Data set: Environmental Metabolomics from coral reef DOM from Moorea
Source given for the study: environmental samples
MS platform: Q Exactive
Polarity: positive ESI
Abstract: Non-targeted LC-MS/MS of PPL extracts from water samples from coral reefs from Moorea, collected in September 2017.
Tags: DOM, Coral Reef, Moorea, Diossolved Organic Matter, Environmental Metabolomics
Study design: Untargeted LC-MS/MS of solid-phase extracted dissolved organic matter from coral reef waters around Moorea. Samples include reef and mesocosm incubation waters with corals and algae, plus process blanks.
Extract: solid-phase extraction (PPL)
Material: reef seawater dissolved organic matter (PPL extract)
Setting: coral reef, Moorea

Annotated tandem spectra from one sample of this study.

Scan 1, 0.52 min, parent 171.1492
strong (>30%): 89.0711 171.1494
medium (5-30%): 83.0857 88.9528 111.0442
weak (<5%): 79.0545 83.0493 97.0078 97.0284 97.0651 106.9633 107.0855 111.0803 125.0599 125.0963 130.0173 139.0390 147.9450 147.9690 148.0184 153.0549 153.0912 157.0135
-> C9H19N2O+; most likely C9H18N2O as [M+H]+. No structure assigned. Confidence 0.96.
Peaks: 83.0857 C6H11+ (C3H8N2O lost) | 89.0711 C3H9N2O+ (C6H10 lost) | 97.0651 C6H9O+ (C3H10N2 lost) | 125.0963 C8H13O+ (CH6N2 lost) | 171.1494 C9H19N2O+ (precursor)

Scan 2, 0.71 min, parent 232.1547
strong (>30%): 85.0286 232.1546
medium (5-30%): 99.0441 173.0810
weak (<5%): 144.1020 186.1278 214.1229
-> Level 3: CAR 4:0 | C11H21NO4 | [M+H]+.
Peaks: 85.0286 C4H5O2+ | 99.0441 C5H7O2+ | 173.0810 C8H13O4+ (C3H9N lost) | 232.1546 C11H22NO4+ (precursor)

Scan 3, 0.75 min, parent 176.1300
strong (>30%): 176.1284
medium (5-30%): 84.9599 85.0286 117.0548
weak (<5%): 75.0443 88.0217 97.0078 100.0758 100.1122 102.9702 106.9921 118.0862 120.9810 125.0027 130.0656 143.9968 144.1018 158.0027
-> Composition C8H18NO3+; not identified further. Confidence 0.91.
Peaks: 75.0443 C3H7O2+ | 85.0286 C4H5O2+ (C4H13NO lost) | 100.1122 C6H14N+ (C2H4O3 lost) | 117.0548 C5H9O3+ (C3H9N lost) | 118.0862 C5H12NO2+ (C3H6O lost) | 144.1018 C7H14NO2+ (CH4O lost) | 176.1284 C8H18NO3+ (precursor)

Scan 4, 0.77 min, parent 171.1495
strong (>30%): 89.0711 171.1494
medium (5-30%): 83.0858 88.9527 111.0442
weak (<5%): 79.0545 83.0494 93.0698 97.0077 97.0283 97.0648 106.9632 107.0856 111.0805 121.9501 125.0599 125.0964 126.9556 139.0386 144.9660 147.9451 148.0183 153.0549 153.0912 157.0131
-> C9H19N2O+; most likely C9H18N2O as [M+H]+. No structure assigned. Confidence 0.96.
Peaks: 83.0858 C6H11+ (C3H8N2O lost) | 89.0711 C3H9N2O+ (C6H10 lost) | 107.0856 C8H11+ (CH8N2O lost) | 111.0805 C7H11O+ (C2H8N2 lost) | 171.1494 C9H19N2O+ (precursor)

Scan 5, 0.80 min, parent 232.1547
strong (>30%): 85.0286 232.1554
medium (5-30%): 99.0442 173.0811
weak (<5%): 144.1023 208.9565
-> [M+H]+ of CAR 4:0, C11H21NO4 (rule-based lipid annotation).
Peaks: 85.0286 C4H5O2+ | 99.0442 C5H7O2+ | 144.1023 C7H14NO2+ (C4H8O2 lost) | 173.0811 C8H13O4+ (C3H9N lost) | 232.1554 C11H22NO4+ (precursor)
